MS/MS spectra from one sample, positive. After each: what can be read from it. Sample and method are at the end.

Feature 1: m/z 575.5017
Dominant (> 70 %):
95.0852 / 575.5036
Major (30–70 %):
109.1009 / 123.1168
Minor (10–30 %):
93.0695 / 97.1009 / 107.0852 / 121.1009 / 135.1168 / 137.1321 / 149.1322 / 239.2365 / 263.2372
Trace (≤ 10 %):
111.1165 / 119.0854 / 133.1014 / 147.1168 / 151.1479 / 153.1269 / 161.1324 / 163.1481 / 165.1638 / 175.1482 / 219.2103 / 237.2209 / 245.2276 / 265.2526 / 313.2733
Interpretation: Composition C37H67O4+; not identified further. Estimated probability 0.99. Eluted at 44.9 min.
Fragment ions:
575.5036 = C37H67O4+ (precursor)
313.2733 = C19H37O3+
265.2526 = C18H33O+
263.2372 = C18H31O+
239.2365 = C16H31O+
237.2209 = C16H29O+
219.2103 = C16H27+
175.1482 = C13H19+
165.1638 = C12H21+
163.1481 = C12H19+
161.1324 = C12H17+
153.1269 = C10H17O+
151.1479 = C11H19+
149.1322 = C11H17+
147.1168 = C11H15+
137.1321 = C10H17+
135.1168 = C10H15+
133.1014 = C10H13+
123.1168 = C9H15+
121.1009 = C9H13+
119.0854 = C9H11+
111.1165 = C8H15+
109.1009 = C8H13+
107.0852 = C8H11+
97.1009 = C7H13+
95.0852 = C7H11+
93.0695 = C7H9+

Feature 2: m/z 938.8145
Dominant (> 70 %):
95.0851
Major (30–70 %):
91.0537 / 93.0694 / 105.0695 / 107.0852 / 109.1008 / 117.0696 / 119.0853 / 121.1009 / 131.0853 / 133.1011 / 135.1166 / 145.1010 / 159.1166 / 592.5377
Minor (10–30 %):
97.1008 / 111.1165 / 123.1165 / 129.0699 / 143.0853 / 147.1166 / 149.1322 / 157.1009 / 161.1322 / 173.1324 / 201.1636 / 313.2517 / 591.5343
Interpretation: C60H108NO6+; most likely C60H104O6 as [M+NH4]+. No structure assigned. Estimated probability 0.97. Eluted at 70.9 min.
Fragment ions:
591.5343 = C38H71O4+
313.2517 = C22H33O+
201.1636 = C15H21+
173.1324 = C13H17+
161.1322 = C12H17+
159.1166 = C12H15+
157.1009 = C12H13+
149.1322 = C11H17+
147.1166 = C11H15+
145.1010 = C11H13+
143.0853 = C11H11+
135.1166 = C10H15+
133.1011 = C10H13+
131.0853 = C10H11+
129.0699 = C10H9+
123.1165 = C9H15+
121.1009 = C9H13+
119.0853 = C9H11+
117.0696 = C9H9+
111.1165 = C8H15+
109.1008 = C8H13+
107.0852 = C8H11+
105.0695 = C8H9+
97.1008 = C7H13+
95.0851 = C7H11+
93.0694 = C7H9+
91.0537 = C7H7+

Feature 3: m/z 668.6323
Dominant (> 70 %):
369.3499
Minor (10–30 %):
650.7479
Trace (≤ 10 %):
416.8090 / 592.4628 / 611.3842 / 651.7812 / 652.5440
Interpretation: cholesteryl ester; CE 18:1; C45H78O2; [M+NH4]+. Eluted at 73.2 min.
Fragment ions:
369.3499 = C27H45+

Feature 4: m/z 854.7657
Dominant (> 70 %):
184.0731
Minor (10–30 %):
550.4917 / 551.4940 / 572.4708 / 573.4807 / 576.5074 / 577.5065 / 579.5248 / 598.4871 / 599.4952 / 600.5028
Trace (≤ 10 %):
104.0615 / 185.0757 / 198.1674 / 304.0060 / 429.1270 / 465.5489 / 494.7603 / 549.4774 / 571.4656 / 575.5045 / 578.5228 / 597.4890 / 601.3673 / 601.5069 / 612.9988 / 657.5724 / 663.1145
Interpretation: Unknown. Eluted at 70.7 min.

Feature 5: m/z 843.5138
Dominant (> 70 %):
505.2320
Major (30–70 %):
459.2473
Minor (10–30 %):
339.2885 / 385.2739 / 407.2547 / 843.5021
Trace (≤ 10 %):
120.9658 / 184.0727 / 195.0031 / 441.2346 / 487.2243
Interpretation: C46H77NaO10P+; most likely C46H77O10P as [M+Na]+. No structure assigned. Class: Glycerophospholipids. Estimated probability 0.98. Eluted at 40.2 min.
Fragment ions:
487.2243 = C27H36O6P+
459.2473 = C21H41NaO7P+
385.2739 = C25H37O3+
339.2885 = C21H39O3+

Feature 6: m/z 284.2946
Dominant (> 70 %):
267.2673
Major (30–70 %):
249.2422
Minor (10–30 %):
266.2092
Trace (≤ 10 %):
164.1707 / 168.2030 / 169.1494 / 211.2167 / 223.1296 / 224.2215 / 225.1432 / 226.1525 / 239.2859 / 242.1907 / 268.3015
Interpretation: Composition C18H38NO+; not identified further. Estimated probability 0.94. Eluted at 79.2 min.
Fragment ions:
267.2673 = C18H35O+ (loss of NH3)

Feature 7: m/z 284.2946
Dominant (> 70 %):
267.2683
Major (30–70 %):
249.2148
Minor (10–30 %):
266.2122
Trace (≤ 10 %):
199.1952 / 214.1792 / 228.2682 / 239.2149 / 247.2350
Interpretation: Composition C18H38NO+; not identified further. Estimated probability 0.92. Eluted at 39.2 min.
Fragment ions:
267.2683 = C18H35O+ (loss of NH3)

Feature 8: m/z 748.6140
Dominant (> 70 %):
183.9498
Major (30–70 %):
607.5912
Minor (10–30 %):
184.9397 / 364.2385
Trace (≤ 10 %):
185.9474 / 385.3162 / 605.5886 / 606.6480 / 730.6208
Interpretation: No annotation. Eluted at 60.2 min.

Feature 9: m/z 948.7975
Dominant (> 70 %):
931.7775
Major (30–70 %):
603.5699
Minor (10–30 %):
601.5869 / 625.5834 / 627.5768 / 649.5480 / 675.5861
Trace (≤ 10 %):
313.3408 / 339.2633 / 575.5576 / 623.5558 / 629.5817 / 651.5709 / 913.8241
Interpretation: Composition C61H106NO6+; not identified further. Estimated probability 0.90. Eluted at 70.0 min.
Fragment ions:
931.7775 = C61H103O6+ (loss of NH3)
651.5709 = C44H75O3+
603.5699 = C40H75O3+

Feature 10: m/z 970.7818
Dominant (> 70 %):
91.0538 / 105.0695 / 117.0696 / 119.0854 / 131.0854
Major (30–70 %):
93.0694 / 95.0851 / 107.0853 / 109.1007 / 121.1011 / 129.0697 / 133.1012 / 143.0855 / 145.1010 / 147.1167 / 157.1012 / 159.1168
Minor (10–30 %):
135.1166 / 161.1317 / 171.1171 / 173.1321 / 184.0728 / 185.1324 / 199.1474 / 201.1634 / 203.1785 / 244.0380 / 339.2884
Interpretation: C63H104NO6+; most likely C63H100O6 as [M+NH4]+. No structure assigned. Class: Glycerolipids. Estimated probability 0.97. Eluted at 69.4 min.
Fragment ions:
339.2884 = C21H39O3+
203.1785 = C15H23+
201.1634 = C15H21+
199.1474 = C15H19+
185.1324 = C14H17+
184.0728 = C9H12O4+•
173.1321 = C13H17+
171.1171 = C13H15+
161.1317 = C12H17+
159.1168 = C12H15+
157.1012 = C12H13+
147.1167 = C11H15+
145.1010 = C11H13+
143.0855 = C11H11+
135.1166 = C10H15+
133.1012 = C10H13+
131.0854 = C10H11+
129.0697 = C10H9+
121.1011 = C9H13+
119.0854 = C9H11+
117.0696 = C9H9+
109.1007 = C8H13+
107.0853 = C8H11+
105.0695 = C8H9+
95.0851 = C7H11+
93.0694 = C7H9+
91.0538 = C7H7+

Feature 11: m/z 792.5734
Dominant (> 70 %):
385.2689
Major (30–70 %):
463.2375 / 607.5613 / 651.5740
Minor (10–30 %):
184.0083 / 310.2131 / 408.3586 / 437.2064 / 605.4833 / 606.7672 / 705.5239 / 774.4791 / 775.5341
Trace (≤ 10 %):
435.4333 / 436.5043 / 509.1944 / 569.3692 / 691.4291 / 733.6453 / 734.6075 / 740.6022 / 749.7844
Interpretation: PS 36:0, C42H82NO10P, [M+H]+; phosphatidylserine by its class-specific fragments. Eluted at 47.5 min.
Fragment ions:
408.3586 = C22H51NO3P+
310.2131 = C14H33NO4P+

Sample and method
Source: Homo sapiens
Instrument: LTQ Orbitrap Velos
Sample metadata: treatment: MERS-CoV delta4b mutant infection; method: lipidomics, positive mode; material: Calu-3 2B4 cells; time: 3 hours
Data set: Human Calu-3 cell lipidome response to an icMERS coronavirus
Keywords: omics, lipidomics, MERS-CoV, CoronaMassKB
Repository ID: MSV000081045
